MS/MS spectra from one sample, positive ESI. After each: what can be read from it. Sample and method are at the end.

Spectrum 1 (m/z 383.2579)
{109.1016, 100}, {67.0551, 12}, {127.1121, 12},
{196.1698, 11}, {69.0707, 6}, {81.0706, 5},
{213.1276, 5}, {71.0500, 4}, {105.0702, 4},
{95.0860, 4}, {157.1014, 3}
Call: Ion formula C25H35O3+; adduct and structure open. Class: Prenol lipids. Confidence 1.00. CE 27.5.
Assigned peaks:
  67.0551 C5H7+
  69.0707 C5H9+
  71.0500 C4H7O+
  81.0706 C6H9+
  109.1016 C8H13+
  127.1121 C8H15O+
  213.1276 C15H17O+

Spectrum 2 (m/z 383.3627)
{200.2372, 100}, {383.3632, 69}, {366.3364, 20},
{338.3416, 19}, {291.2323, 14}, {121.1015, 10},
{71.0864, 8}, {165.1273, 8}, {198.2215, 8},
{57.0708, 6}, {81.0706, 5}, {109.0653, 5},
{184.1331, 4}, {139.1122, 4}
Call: Ion formula probably C23H47N2O2+. Confidence 0.86. CE 27.5.
Assigned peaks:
  57.0708 C4H9+
  71.0864 C5H11+
  81.0706 C6H9+
  109.0653 C7H9O+
  121.1015 C9H13+
  139.1122 C9H15O+
  165.1273 C11H17O+
  184.1331 C10H18NO2+
  198.2215 C13H28N+
  200.2372 C13H30N+
  338.3416 C22H44NO+
  366.3364 C23H44NO2+
  383.3632 C23H47N2O2+ (precursor)

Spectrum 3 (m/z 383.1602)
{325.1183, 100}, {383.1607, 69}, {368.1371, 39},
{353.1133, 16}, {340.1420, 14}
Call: Ion formula C21H23N2O5+; adduct and structure open. Confidence 0.94. CE 27.5.
Assigned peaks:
  325.1183 C18H17N2O4+
  340.1420 C19H20N2O4+•
  353.1133 C19H17N2O5+
  368.1371 C20H20N2O5+•
  383.1607 C21H23N2O5+ (precursor)

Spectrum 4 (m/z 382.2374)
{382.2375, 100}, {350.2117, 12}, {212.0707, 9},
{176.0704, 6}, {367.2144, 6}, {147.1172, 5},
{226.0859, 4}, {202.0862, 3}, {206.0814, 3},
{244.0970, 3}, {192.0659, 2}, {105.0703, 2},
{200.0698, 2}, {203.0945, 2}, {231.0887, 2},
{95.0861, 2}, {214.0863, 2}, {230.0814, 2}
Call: Ion formula C24H32NO3+; adduct and structure open. Confidence 0.98. CE 27.5.
Assigned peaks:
  95.0861 C7H11+
  105.0703 C8H9+
  147.1172 C11H15+
  176.0704 C10H10NO2+
  192.0659 C10H10NO3+
  200.0698 C12H10NO2+
  202.0862 C12H12NO2+
  203.0945 C12H13NO2+•
  206.0814 C11H12NO3+
  212.0707 C13H10NO2+
  214.0863 C13H12NO2+
  226.0859 C14H12NO2+
  230.0814 C13H12NO3+
  231.0887 C13H13NO3+•
  244.0970 C14H14NO3+
  350.2117 C23H28NO2+
  367.2144 C23H29NO3+•
  382.2375 C24H32NO3+ (precursor)

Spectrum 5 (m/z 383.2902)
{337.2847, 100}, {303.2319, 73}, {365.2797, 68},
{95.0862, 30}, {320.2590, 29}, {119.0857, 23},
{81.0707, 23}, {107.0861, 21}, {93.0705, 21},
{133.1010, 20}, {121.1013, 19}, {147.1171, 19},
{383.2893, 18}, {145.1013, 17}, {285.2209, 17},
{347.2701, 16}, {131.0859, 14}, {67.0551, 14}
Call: Likely formula C21H38N2O4 ([M+H]+, ion C21H39N2O4+). Confidence 0.72. CE 27.5.
Assigned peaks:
  67.0551 C5H7+
  81.0707 C6H9+
  93.0705 C7H9+
  95.0862 C7H11+
  107.0861 C8H11+
  119.0857 C9H11+
  121.1013 C9H13+
  131.0859 C10H11+
  133.1010 C10H13+
  145.1013 C11H13+
  147.1171 C11H15+
  285.2209 C20H29O+
  303.2319 C20H31O2+
  320.2590 C20H34NO2+
  337.2847 C20H37N2O2+
  347.2701 C21H35N2O2+
  365.2797 C21H37N2O3+
  383.2893 C21H39N2O4+ (precursor)

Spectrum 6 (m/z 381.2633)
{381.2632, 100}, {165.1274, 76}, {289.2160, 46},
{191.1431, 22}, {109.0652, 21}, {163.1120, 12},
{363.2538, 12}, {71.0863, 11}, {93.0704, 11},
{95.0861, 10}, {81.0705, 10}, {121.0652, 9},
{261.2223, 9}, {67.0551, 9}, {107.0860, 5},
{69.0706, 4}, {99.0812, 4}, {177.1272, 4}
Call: Ion formula C22H37O5+; adduct and structure open. Confidence 0.99. CE 27.5.
Assigned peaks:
  67.0551 C5H7+
  69.0706 C5H9+
  71.0863 C5H11+
  81.0705 C6H9+
  93.0704 C7H9+
  95.0861 C7H11+
  99.0812 C6H11O+
  107.0860 C8H11+
  109.0652 C7H9O+
  121.0652 C8H9O+
  163.1120 C11H15O+
  165.1274 C11H17O+
  177.1272 C12H17O+
  191.1431 C13H19O+
  261.2223 C18H29O+
  289.2160 C19H29O2+
  363.2538 C22H35O4+
  381.2632 C22H37O5+ (precursor)

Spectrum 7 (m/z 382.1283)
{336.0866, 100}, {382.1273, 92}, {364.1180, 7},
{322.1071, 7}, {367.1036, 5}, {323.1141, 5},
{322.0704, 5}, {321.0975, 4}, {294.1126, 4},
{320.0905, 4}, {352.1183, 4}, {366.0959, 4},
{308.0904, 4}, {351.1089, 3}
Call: Ion formula C21H20NO6+; adduct and structure open. Confidence 0.99. CE 27.5.
Assigned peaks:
  294.1126 C18H16NO3+
  322.0704 C18H12NO5+
  322.1071 C19H16NO4+
  336.0866 C19H14NO5+
  352.1183 C20H18NO5+
  364.1180 C21H18NO5+
  382.1273 C21H20NO6+ (precursor)

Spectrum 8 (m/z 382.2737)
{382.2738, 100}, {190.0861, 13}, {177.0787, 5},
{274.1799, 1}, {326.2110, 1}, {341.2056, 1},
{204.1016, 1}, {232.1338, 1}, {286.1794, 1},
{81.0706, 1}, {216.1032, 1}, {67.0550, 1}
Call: Likely formula C25H35NO2 ([M+H]+, ion C25H36NO2+). Confidence 0.79. CE 27.5.
Assigned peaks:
  81.0706 C6H9+
  177.0787 C10H11NO2+•
  190.0861 C11H12NO2+
  204.1016 C12H14NO2+
  232.1338 C14H18NO2+
  274.1799 C17H24NO2+
  286.1794 C18H24NO2+
  326.2110 C21H28NO2+
  382.2738 C25H36NO2+ (precursor)
Candidates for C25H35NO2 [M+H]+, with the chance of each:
  CC1=CCCC2C1(C)CCC(C)C2(C)Cc1cc(N2CCCC2=O)ccc1O (0.32)
  CC1=CCCC2C1(C)CCC1(C)C3=C(CC21C)C(=O)C=C(NCC(C)C)C3=O (0.05)
  CC(C)=CCCC(C)=CCCC(C)=CCC1=C(O)C(C)N(O)c2ccccc21 (0.03)
  not listed (0.60)

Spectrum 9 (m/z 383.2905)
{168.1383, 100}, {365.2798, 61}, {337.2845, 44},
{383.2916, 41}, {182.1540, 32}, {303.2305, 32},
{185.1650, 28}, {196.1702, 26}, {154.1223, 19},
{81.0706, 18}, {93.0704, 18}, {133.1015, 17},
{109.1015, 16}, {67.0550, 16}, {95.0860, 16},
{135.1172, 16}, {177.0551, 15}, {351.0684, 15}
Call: Ion formula C21H39N2O4+; adduct and structure open. Confidence 0.98. CE 27.5.
Assigned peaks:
  67.0550 C5H7+
  81.0706 C6H9+
  93.0704 C7H9+
  95.0860 C7H11+
  109.1015 C8H13+
  133.1015 C10H13+
  135.1172 C10H15+
  154.1223 C9H16NO+
  168.1383 C10H18NO+
  177.0551 C10H9O3+
  182.1540 C11H20NO+
  185.1650 C10H21N2O+
  196.1702 C12H22NO+
  337.2845 C20H37N2O2+
  365.2798 C21H37N2O3+
  383.2916 C21H39N2O4+ (precursor)

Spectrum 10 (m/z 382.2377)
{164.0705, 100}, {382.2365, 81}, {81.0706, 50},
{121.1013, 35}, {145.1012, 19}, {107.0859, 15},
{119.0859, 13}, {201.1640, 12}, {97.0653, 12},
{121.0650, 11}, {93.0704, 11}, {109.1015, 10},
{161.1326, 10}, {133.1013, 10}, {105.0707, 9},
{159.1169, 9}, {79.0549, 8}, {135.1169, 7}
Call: Ion formula C24H32NO3+; adduct and structure open. Confidence 0.92. CE 27.5.
Assigned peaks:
  79.0549 C6H7+
  81.0706 C6H9+
  93.0704 C7H9+
  97.0653 C6H9O+
  105.0707 C8H9+
  107.0859 C8H11+
  109.1015 C8H13+
  119.0859 C9H11+
  121.0650 C8H9O+
  121.1013 C9H13+
  133.1013 C10H13+
  135.1169 C10H15+
  145.1012 C11H13+
  159.1169 C12H15+
  161.1326 C12H17+
  164.0705 C9H10NO2+
  201.1640 C15H21+
  382.2365 C24H32NO3+ (precursor)

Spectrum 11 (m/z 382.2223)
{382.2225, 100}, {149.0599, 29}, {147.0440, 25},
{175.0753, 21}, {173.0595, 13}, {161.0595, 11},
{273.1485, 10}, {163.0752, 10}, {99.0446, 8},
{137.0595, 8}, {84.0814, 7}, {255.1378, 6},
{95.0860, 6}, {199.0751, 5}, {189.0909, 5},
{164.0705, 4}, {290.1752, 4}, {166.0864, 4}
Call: Likely formula C20H31NO6 ([M+H]+, ion C20H32NO6+). Confidence 0.92. CE 27.5.
Assigned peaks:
  84.0814 C5H10N+
  95.0860 C7H11+
  99.0446 C5H7O2+
  137.0595 C8H9O2+
  147.0440 C9H7O2+
  149.0599 C9H9O2+
  161.0595 C10H9O2+
  163.0752 C10H11O2+
  164.0705 C9H10NO2+
  166.0864 C9H12NO2+
  173.0595 C11H9O2+
  175.0753 C11H11O2+
  189.0909 C12H13O2+
  199.0751 C13H11O2+
  255.1378 C17H19O2+
  273.1485 C17H21O3+
  290.1752 C17H24NO3+
  382.2225 C20H32NO6+ (precursor)

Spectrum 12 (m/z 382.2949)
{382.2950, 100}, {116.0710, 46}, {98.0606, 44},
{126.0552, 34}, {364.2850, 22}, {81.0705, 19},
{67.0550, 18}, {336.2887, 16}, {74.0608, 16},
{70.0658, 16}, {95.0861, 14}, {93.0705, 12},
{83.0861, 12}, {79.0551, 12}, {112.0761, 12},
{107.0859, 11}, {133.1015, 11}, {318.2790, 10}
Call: Ion formula C22H40NO4+; adduct and structure open. Confidence 1.00. CE 27.5.
Assigned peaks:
  67.0550 C5H7+
  70.0658 C4H8N+
  74.0608 C3H8NO+
  79.0551 C6H7+
  81.0705 C6H9+
  83.0861 C6H11+
  93.0705 C7H9+
  95.0861 C7H11+
  98.0606 C5H8NO+
  107.0859 C8H11+
  112.0761 C6H10NO+
  116.0710 C5H10NO2+
  126.0552 C6H8NO2+
  133.1015 C10H13+
  318.2790 C21H36NO+
  336.2887 C21H38NO2+
  364.2850 C22H38NO3+
  382.2950 C22H40NO4+ (precursor)

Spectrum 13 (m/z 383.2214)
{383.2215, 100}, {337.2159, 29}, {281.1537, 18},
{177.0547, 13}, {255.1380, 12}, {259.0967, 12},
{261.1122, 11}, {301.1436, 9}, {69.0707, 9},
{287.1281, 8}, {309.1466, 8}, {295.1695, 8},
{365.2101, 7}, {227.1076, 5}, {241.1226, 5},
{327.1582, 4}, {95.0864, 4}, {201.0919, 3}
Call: Ion formula C24H31O4+; adduct and structure open. Confidence 0.97. CE 27.5.
Assigned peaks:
  69.0707 C5H9+
  95.0864 C7H11+
  177.0547 C10H9O3+
  201.0919 C13H13O2+
  227.1076 C15H15O2+
  241.1226 C16H17O2+
  255.1380 C17H19O2+
  259.0967 C15H15O4+
  261.1122 C15H17O4+
  281.1537 C19H21O2+
  287.1281 C17H19O4+
  295.1695 C20H23O2+
  301.1436 C18H21O4+
  327.1582 C20H23O4+
  337.2159 C23H29O2+
  365.2101 C24H29O3+
  383.2215 C24H31O4+ (precursor)

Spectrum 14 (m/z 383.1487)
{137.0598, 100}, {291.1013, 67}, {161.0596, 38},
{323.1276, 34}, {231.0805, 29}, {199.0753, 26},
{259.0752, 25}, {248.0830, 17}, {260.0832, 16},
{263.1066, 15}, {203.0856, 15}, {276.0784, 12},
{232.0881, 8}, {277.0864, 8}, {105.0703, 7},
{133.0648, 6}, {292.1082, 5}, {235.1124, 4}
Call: Ion formula C22H23O6+; adduct and structure open. Confidence 1.00. CE 27.5.
Assigned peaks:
  105.0703 C8H9+
  133.0648 C9H9O+
  137.0598 C8H9O2+
  161.0596 C10H9O2+
  199.0753 C13H11O2+
  203.0856 C16H11+
  231.0805 C17H11O+
  235.1124 C17H15O+
  248.0830 C17H12O2+•
  260.0832 C18H12O2+•
  263.1066 C18H15O2+
  276.0784 C18H12O3+•
  277.0864 C18H13O3+
  291.1013 C19H15O3+
  323.1276 C20H19O4+

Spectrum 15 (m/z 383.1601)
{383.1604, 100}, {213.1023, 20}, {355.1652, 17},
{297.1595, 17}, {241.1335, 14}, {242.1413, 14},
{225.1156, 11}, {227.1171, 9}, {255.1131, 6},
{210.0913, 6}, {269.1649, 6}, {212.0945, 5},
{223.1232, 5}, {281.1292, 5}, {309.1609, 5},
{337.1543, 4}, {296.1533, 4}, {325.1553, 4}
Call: Ion formula probably C21H23N2O5+. Confidence 0.82. CE 27.5.
Assigned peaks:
  210.0913 C14H12NO+
  212.0945 C13H12N2O+•
  213.1023 C13H13N2O+
  223.1232 C15H15N2+
  225.1156 C15H15NO+•
  241.1335 C15H17N2O+
  242.1413 C15H18N2O+•
  255.1131 C15H15N2O2+
  269.1649 C17H21N2O+
  281.1292 C17H17N2O2+
  296.1533 C18H20N2O2+•
  297.1595 C18H21N2O2+
  309.1609 C19H21N2O2+
  325.1553 C19H21N2O3+
  337.1543 C20H21N2O3+
  355.1652 C20H23N2O4+
  383.1604 C21H23N2O5+ (precursor)

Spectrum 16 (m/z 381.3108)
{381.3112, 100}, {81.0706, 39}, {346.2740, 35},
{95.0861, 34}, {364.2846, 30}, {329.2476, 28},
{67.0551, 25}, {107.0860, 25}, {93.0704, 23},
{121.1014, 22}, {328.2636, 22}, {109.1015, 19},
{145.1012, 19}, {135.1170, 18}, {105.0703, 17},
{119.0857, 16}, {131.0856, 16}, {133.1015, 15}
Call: Ion formula C22H41N2O3+; adduct and structure open. Confidence 0.93. CE 27.5.
Assigned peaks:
  67.0551 C5H7+
  81.0706 C6H9+
  93.0704 C7H9+
  95.0861 C7H11+
  105.0703 C8H9+
  107.0860 C8H11+
  109.1015 C8H13+
  119.0857 C9H11+
  121.1014 C9H13+
  131.0856 C10H11+
  133.1015 C10H13+
  135.1170 C10H15+
  145.1012 C11H13+
  328.2636 C22H34NO+
  346.2740 C22H36NO2+
  364.2846 C22H38NO3+
  381.3112 C22H41N2O3+ (precursor)

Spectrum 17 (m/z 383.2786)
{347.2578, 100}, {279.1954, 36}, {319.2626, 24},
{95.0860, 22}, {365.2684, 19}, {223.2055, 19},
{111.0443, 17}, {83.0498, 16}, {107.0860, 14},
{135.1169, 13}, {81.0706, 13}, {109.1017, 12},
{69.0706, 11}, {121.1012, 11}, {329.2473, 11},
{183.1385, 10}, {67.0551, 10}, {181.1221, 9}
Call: Ion formula C22H39O5+; adduct and structure open. Confidence 1.00. CE 27.5.
Assigned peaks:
  67.0551 C5H7+
  69.0706 C5H9+
  81.0706 C6H9+
  83.0498 C5H7O+
  95.0860 C7H11+
  107.0860 C8H11+
  109.1017 C8H13+
  111.0443 C6H7O2+
  121.1012 C9H13+
  135.1169 C10H15+
  181.1221 C11H17O2+
  183.1385 C11H19O2+
  223.2055 C15H27O+
  279.1954 C17H27O3+
  319.2626 C21H35O2+
  329.2473 C22H33O2+
  347.2578 C22H35O3+
  365.2684 C22H37O4+

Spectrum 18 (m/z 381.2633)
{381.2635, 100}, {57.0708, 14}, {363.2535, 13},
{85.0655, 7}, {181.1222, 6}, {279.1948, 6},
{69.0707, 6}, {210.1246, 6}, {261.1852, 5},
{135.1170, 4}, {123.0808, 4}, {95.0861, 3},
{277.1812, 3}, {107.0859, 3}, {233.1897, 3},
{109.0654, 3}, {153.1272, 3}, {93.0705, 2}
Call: Likely formula C22H36O5 ([M+H]+, ion C22H37O5+). Confidence 0.91. CE 27.5.
Assigned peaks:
  57.0708 C4H9+
  69.0707 C5H9+
  85.0655 C5H9O+
  93.0705 C7H9+
  95.0861 C7H11+
  107.0859 C8H11+
  109.0654 C7H9O+
  123.0808 C8H11O+
  135.1170 C10H15+
  153.1272 C10H17O+
  181.1222 C11H17O2+
  210.1246 C12H18O3+•
  233.1897 C16H25O+
  261.1852 C17H25O2+
  277.1812 C17H25O3+
  279.1948 C17H27O3+
  363.2535 C22H35O4+
  381.2635 C22H37O5+ (precursor)

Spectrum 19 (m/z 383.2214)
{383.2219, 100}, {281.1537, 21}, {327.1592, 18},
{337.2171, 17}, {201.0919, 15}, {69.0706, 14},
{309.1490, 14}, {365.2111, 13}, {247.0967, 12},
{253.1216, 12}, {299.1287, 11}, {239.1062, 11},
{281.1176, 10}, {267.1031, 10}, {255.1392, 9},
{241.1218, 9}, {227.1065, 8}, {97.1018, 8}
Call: Ion formula C24H31O4+; adduct and structure open. Confidence 0.98. CE 27.5.
Assigned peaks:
  69.0706 C5H9+
  97.1018 C7H13+
  201.0919 C13H13O2+
  227.1065 C15H15O2+
  239.1062 C16H15O2+
  241.1218 C16H17O2+
  247.0967 C14H15O4+
  253.1216 C17H17O2+
  255.1392 C17H19O2+
  281.1176 C18H17O3+
  281.1537 C19H21O2+
  299.1287 C18H19O4+
  309.1490 C20H21O3+
  327.1592 C20H23O4+
  337.2171 C23H29O2+
  365.2111 C24H29O3+
  383.2219 C24H31O4+ (precursor)

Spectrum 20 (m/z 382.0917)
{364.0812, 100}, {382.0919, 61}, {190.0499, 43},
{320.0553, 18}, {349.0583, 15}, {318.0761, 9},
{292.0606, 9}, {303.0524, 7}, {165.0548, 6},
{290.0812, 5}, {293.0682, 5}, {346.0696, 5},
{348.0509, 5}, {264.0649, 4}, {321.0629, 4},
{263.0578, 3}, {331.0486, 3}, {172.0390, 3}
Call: Likely formula C20H15NO7 ([M+H]+, ion C20H16NO7+). Class: Isoquinolines and derivatives. Confidence 0.98. CE 27.5.
Assigned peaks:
  165.0548 C9H9O3+
  190.0499 C10H8NO3+
  264.0649 C16H10NO3+
  290.0812 C18H12NO3+
  292.0606 C17H10NO4+
  318.0761 C19H12NO4+
  320.0553 C18H10NO5+
  348.0509 C19H10NO6+
  349.0583 C19H11NO6+•
  364.0812 C20H14NO6+
  382.0919 C20H16NO7+ (precursor)
Candidates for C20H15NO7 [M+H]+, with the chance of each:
  COc1ccc(C(=O)c2nccc3cc4c(cc23)OCO4)c(C(=O)O)c1OC (in silico) (0.10)
  not listed (0.90)

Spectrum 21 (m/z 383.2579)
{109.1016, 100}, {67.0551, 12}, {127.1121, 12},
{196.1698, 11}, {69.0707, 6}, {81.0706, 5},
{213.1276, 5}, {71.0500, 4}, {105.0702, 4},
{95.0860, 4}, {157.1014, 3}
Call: Ion formula C25H35O3+; adduct and structure open. Confidence 1.00. CE 27.5.
Assigned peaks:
  67.0551 C5H7+
  69.0707 C5H9+
  71.0500 C4H7O+
  81.0706 C6H9+
  109.1016 C8H13+
  127.1121 C8H15O+
  213.1276 C15H17O+

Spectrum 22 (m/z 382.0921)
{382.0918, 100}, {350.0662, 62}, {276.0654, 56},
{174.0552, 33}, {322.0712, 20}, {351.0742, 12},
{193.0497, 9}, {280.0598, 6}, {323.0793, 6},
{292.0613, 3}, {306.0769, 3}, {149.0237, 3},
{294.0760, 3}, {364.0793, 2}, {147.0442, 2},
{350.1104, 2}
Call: Likely formula C20H15NO7 ([M+H]+, ion C20H16NO7+). Confidence 0.77. CE 27.5.
Assigned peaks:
  149.0237 C8H5O3+
  174.0552 C10H8NO2+
  193.0497 C10H9O4+
  276.0654 C17H10NO3+
  280.0598 C16H10NO4+
  292.0613 C17H10NO4+
  294.0760 C17H12NO4+
  306.0769 C18H12NO4+
  322.0712 C18H12NO5+
  350.0662 C19H12NO6+
  351.0742 C19H13NO6+•
  382.0918 C20H16NO7+ (precursor)

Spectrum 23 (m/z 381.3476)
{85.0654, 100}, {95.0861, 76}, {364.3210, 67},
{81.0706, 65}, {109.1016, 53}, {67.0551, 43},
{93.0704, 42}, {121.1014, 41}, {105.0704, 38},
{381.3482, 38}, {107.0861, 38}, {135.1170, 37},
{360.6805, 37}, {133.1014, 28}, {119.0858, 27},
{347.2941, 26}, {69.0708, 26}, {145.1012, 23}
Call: Ion formula probably C23H45N2O2+. Confidence 0.79. CE 27.5.
Assigned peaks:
  67.0551 C5H7+
  69.0708 C5H9+
  81.0706 C6H9+
  85.0654 C5H9O+
  93.0704 C7H9+
  95.0861 C7H11+
  105.0704 C8H9+
  107.0861 C8H11+
  109.1016 C8H13+
  119.0858 C9H11+
  121.1014 C9H13+
  133.1014 C10H13+
  135.1170 C10H15+
  145.1012 C11H13+
  364.3210 C23H42NO2+
  381.3482 C23H45N2O2+ (precursor)

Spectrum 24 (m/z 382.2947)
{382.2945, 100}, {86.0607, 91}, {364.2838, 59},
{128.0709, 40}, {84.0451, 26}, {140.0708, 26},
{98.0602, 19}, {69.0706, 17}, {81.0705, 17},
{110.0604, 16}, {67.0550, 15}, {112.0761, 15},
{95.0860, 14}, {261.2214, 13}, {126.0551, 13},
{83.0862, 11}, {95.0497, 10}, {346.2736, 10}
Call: Ion formula C22H40NO4+; adduct and structure open. Confidence 0.97. CE 27.5.
Assigned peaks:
  67.0550 C5H7+
  69.0706 C5H9+
  81.0705 C6H9+
  83.0862 C6H11+
  84.0451 C4H6NO+
  86.0607 C4H8NO+
  95.0497 C6H7O+
  95.0860 C7H11+
  98.0602 C5H8NO+
  110.0604 C6H8NO+
  112.0761 C6H10NO+
  126.0551 C6H8NO2+
  128.0709 C6H10NO2+
  140.0708 C7H10NO2+
  261.2214 C18H29O+
  346.2736 C22H36NO2+
  364.2838 C22H38NO3+
  382.2945 C22H40NO4+ (precursor)

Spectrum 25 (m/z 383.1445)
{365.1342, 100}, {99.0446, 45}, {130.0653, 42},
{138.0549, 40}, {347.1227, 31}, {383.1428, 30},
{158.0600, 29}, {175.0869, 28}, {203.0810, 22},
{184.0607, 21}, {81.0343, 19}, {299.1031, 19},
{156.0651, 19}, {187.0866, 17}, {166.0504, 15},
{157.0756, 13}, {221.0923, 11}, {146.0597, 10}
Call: Ion formula probably C17H23N2O8+. Confidence 0.88. CE 27.5.
Assigned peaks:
  81.0343 C5H5O+
  99.0446 C5H7O2+
  130.0653 C9H8N+
  138.0549 C7H8NO2+
  146.0597 C9H8NO+
  156.0651 C7H10NO3+
  157.0756 C10H9N2+
  158.0600 C10H8NO+
  166.0504 C8H8NO3+
  175.0869 C10H11N2O+
  184.0607 C8H10NO4+
  187.0866 C11H11N2O+
  203.0810 C11H11N2O2+
  221.0923 C11H13N2O3+
  299.1031 C16H15N2O4+
  347.1227 C17H19N2O6+
  365.1342 C17H21N2O7+
  383.1428 C17H23N2O8+ (precursor)

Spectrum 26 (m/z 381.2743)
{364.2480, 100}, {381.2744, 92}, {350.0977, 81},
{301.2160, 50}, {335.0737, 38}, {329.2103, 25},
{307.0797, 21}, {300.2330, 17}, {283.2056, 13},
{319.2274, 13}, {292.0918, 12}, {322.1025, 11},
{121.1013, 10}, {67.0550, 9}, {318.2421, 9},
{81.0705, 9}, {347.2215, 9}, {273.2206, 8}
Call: Ion formula C21H37N2O4+; adduct and structure open. Confidence 0.90. CE 27.5.
Assigned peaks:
  67.0550 C5H7+
  81.0705 C6H9+
  121.1013 C9H13+
  273.2206 C19H29O+
  283.2056 C20H27O+
  300.2330 C20H30NO+
  301.2160 C20H29O2+
  318.2421 C20H32NO2+
  319.2274 C20H31O3+
  364.2480 C21H34NO4+
  381.2744 C21H37N2O4+ (precursor)

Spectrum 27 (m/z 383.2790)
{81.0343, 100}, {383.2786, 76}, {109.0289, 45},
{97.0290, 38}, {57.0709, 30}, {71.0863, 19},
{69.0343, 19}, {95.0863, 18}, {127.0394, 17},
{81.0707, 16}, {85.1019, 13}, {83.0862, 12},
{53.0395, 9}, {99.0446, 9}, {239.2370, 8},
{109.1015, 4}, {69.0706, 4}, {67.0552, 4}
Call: Ion formula C22H39O5+; adduct and structure open. Confidence 0.99. CE 27.5.
Assigned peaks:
  53.0395 C4H5+
  57.0709 C4H9+
  69.0343 C4H5O+
  71.0863 C5H11+
  81.0343 C5H5O+
  81.0707 C6H9+
  83.0862 C6H11+
  85.1019 C6H13+
  95.0863 C7H11+
  97.0290 C5H5O2+
  99.0446 C5H7O2+
  109.0289 C6H5O2+
  109.1015 C8H13+
  127.0394 C6H7O3+
  239.2370 C16H31O+
  383.2786 C22H39O5+ (precursor)
Candidates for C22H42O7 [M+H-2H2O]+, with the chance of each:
  CCCCCCCCCCCCCCCC(=O)OCC1OC(O)C(O)C(O)C1O (0.28)
  CCCCCCCCCCCCCCCC(=O)OC1C(O)C(O)C(O)C(O)C1O (0.05)
  not listed (0.67)

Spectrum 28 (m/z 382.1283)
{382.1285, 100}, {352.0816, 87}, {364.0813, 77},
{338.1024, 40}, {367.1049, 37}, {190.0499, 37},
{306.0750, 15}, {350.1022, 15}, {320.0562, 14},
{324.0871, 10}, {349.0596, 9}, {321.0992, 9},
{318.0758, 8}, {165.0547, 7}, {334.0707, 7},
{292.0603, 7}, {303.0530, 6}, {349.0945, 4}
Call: Ion formula C21H20NO6+; adduct and structure open. Confidence 1.00. CE 27.5.
Assigned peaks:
  165.0547 C9H9O3+
  190.0499 C10H8NO3+
  292.0603 C17H10NO4+
  318.0758 C19H12NO4+
  320.0562 C18H10NO5+
  321.0992 C19H15NO4+•
  324.0871 C18H14NO5+
  334.0707 C19H12NO5+
  338.1024 C19H16NO5+
  350.1022 C20H16NO5+
  352.0816 C19H14NO6+
  367.1049 C20H17NO6+•
  382.1285 C21H20NO6+ (precursor)

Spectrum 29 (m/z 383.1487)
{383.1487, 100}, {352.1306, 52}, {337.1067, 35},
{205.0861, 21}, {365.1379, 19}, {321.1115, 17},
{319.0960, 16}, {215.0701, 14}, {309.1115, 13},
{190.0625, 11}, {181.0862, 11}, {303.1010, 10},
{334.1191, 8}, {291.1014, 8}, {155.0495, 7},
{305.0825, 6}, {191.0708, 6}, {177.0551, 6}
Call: Ion formula C22H23O6+; adduct and structure open. Confidence 1.00. CE 27.5.
Assigned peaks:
  155.0495 C11H7O+
  177.0551 C10H9O3+
  181.0862 C10H13O3+
  190.0625 C11H10O3+•
  191.0708 C11H11O3+
  205.0861 C12H13O3+
  215.0701 C13H11O3+
  291.1014 C19H15O3+
  303.1010 C20H15O3+
  309.1115 C19H17O4+
  319.0960 C20H15O4+
  321.1115 C20H17O4+
  334.1191 C21H18O4+•
  337.1067 C20H17O5+
  352.1306 C21H20O5+•
  365.1379 C22H21O5+
  383.1487 C22H23O6+ (precursor)
Candidates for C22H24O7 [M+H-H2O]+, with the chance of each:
  Yatein, COc1cc(CC2C(=O)OCC2Cc2ccc3c(c2)OCO3)cc(OC)c1OC (0.12)
  COc1cc(C2Oc3c(OC)cc(C=CC=O)cc3C2CO)cc(OC)c1OC (in silico) (0.12)
  not listed (0.76)

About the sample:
Source given for the study: Coptis chinensis
Instrument: Q Exactive
Title: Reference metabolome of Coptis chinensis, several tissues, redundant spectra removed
